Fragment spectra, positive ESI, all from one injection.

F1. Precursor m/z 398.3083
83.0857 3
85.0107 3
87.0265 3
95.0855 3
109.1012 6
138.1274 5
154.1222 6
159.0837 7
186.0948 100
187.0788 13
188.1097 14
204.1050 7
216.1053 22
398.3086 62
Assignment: C23H44NO2S+ fits the precursor and fragments; [M+H]+ of C23H43NO2S. Structure not assigned. It comes off at 6.6 min.
Fragment ions: 109.1012 = C8H13+; 138.1274 = C9H16N+; 154.1222 = C9H16NO+; 159.0837 = C8H15OS+; 186.0948 = C9H16NOS+; 187.0788 = C9H15O2S+; 188.1097 = C9H18NOS+; 204.1050 = C9H18NO2S+; 216.1053 = C10H18NO2S+; 398.3086 = precursor

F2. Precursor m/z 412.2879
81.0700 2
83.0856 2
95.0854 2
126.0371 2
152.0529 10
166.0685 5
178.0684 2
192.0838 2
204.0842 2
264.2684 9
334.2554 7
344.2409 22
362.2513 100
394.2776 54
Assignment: Likely formula C23H41NO3S ([M+H]+, ion C23H42NO3S+). Class: Azoles. Confidence 0.98. It comes off at 6.6 min.
Fragment ions: 152.0529 = C8H10NS+; 166.0685 = C9H12NS+; 264.2684 = C18H34N+; 334.2554 = C21H36NS+ (C2H6O3 lost); 344.2409 = C22H34NS+ (CH8O3 lost); 362.2513 = C22H36NOS+ (CH6O2 lost); 394.2776 = C23H40NO2S+ (H2O lost)

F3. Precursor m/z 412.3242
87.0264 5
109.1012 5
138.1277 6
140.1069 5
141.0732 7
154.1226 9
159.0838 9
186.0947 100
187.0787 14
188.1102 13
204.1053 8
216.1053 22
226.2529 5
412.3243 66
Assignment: The ion is best explained as C24H46NO2S+. It comes off at 6.8 min.
Fragment ions: 87.0264 = C4H7S+; 109.1012 = C8H13+; 138.1277 = C9H16N+; 140.1069 = C8H14NO+; 141.0732 = C8H13S+; 154.1226 = C9H16NO+; 159.0838 = C8H15OS+; 186.0947 = C9H16NOS+; 187.0787 = C9H15O2S+; 188.1102 = C9H18NOS+; 204.1053 = C9H18NO2S+; 216.1053 = C10H18NO2S+; 226.2529 = C15H32N+; 412.3243 = precursor

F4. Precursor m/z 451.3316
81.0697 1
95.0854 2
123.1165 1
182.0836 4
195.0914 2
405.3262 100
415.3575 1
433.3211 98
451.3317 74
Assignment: Likely formula C29H42N2O2 ([M+H]+, ion C29H43N2O2+). Confidence 0.96. It comes off at 7.0 min.
Fragment ions: 405.3262 = C28H41N2+ (CH2O2 lost); 433.3211 = C29H41N2O+ (H2O lost); 451.3317 = precursor
Chance of each structure for C29H42N2O2 [M+H]+: O=C(O)CCCCCCCCCCCCCCCCCc1nccc2c1[nH]c1ccccc12 (in silico) 13%; not listed 87%

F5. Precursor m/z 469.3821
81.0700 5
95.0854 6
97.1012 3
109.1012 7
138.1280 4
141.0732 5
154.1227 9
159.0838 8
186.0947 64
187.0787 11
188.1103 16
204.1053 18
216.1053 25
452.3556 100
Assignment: Precursor ion composition C27H53N2O2S+; no structure assigned. It comes off at 7.1 min.
Fragment ions: 81.0700 = C6H9+; 95.0854 = C7H11+; 109.1012 = C8H13+; 141.0732 = C8H13S+; 154.1227 = C9H16NO+; 159.0838 = C8H15OS+; 186.0947 = C9H16NOS+; 187.0787 = C9H15O2S+; 188.1103 = C9H18NOS+; 204.1053 = C9H18NO2S+; 216.1053 = C10H18NO2S+; 452.3556 = C27H50NO2S+ (NH3 lost)

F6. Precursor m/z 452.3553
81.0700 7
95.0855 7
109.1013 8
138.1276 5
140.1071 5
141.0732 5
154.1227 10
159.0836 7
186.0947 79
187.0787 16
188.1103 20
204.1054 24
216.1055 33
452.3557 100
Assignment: Precursor ion composition C27H50NO2S+; no structure assigned. Possibly an in-source product of F5. It comes off at 7.2 min.
Fragment ions: 81.0700 = C6H9+; 95.0855 = C7H11+; 109.1013 = C8H13+; 138.1276 = C9H16N+; 140.1071 = C8H14NO+; 141.0732 = C8H13S+; 154.1227 = C9H16NO+; 159.0836 = C8H15OS+; 186.0947 = C9H16NOS+; 187.0787 = C9H15O2S+; 188.1103 = C9H18NOS+; 204.1054 = C9H18NO2S+; 216.1055 = C10H18NO2S+; 452.3557 = precursor

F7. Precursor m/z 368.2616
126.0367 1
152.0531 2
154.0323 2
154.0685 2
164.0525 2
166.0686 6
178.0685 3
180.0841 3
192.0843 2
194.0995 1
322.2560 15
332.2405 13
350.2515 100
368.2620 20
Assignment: Ion formula probably C21H38NO2S+. Confidence 0.73. It comes off at 7.4 min.
Fragment ions: 166.0686 = C9H12NS+; 322.2560 = C20H36NS+ (CH2O2 lost); 332.2405 = C21H34NS+ (2 H2O lost); 350.2515 = C21H36NOS+ (H2O lost); 368.2620 = precursor

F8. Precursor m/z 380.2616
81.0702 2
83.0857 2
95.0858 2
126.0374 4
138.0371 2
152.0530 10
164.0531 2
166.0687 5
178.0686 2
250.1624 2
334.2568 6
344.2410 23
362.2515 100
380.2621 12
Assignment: Ion formula probably C22H38NO2S+. Confidence 0.71. It comes off at 7.4 min.
Fragment ions: 152.0530 = C8H10NS+; 166.0687 = C9H12NS+; 334.2568 = C21H36NS+ (CH2O2 lost); 344.2410 = C22H34NS+ (2 H2O lost); 362.2515 = C22H36NOS+ (H2O lost); 380.2621 = precursor

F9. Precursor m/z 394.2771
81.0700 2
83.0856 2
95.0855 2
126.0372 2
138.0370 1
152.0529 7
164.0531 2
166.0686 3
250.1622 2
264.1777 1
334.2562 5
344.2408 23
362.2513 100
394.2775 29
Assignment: Formula only (level 4): C23H39NO2S, [M+H]+. It comes off at 7.7 min.
Fragment ions: 152.0529 = C8H10NS+; 334.2562 = C21H36NS+ (C2H4O2 lost); 344.2408 = C22H34NS+ (CH6O2 lost); 362.2513 = C22H36NOS+ (CH4O lost); 394.2775 = precursor

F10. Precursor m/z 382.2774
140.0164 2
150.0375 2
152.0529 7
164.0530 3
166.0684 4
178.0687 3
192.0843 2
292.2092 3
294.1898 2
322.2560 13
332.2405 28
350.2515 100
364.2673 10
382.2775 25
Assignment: Likely formula C22H39NO2S ([M+H]+, ion C22H40NO2S+). Confidence 0.75. It comes off at 7.7 min.
Fragment ions: 152.0529 = C8H10NS+; 322.2560 = C20H36NS+ (C2H4O2 lost); 332.2405 = C21H34NS+ (CH6O2 lost); 350.2515 = C21H36NOS+ (CH4O lost); 364.2673 = C22H38NOS+ (H2O lost); 382.2775 = precursor

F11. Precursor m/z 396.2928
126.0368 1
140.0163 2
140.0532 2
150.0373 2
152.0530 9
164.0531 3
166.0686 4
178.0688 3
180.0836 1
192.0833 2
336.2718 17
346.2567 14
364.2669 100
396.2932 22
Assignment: Likely formula C23H41NO2S ([M+H]+, ion C23H42NO2S+). Confidence 0.96. It comes off at 8.0 min.
Fragment ions: 152.0530 = C8H10NS+; 166.0686 = C9H12NS+; 336.2718 = C21H38NS+ (C2H4O2 lost); 346.2567 = C22H36NS+ (CH6O2 lost); 364.2669 = C22H38NOS+ (CH4O lost); 396.2932 = precursor

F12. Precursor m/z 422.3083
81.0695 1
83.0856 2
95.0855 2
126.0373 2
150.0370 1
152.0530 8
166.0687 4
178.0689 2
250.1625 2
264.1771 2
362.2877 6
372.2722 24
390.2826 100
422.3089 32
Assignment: Ion formula probably C25H44NO2S+. Confidence 0.57. It comes off at 8.1 min.
Fragment ions: 152.0530 = C8H10NS+; 166.0687 = C9H12NS+; 362.2877 = C23H40NS+ (C2H4O2 lost); 372.2722 = C24H38NS+ (CH6O2 lost); 390.2826 = C24H40NOS+ (CH4O lost); 422.3089 = precursor

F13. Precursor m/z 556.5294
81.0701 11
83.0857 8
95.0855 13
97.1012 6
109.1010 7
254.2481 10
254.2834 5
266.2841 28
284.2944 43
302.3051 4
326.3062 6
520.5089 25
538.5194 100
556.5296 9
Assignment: [M+H]+ of Cer 34:0;O3, C34H69NO4. Confidence 0.91. It comes off at 8.2 min.
Fragment ions: 81.0701 = C6H9+; 83.0857 = C6H11+; 95.0855 = C7H11+; 97.1012 = C7H13+; 109.1010 = C8H13+; 254.2481 = C16H32NO+; 254.2834 = C17H36N+; 266.2841 = C18H36N+; 284.2944 = C18H38NO+; 302.3051 = C18H40NO2+; 326.3062 = C20H40NO2+; 520.5089 = C34H66NO2+ (2 H2O lost); 538.5194 = C34H68NO3+ (H2O lost); 556.5296 = precursor

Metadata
Species: Homo sapiens
Mass spectrometer: Q Exactive
Preparation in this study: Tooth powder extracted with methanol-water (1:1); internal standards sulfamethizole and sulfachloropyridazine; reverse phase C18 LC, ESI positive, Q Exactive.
This injection: material: tooth powder; extract: methanol-water (1:1); method: C18 reverse phase, ESI positive, Q Exactive; clinical group: no disease reported
Project: phase2 1000 teeth
Keywords: Teeth, Stains
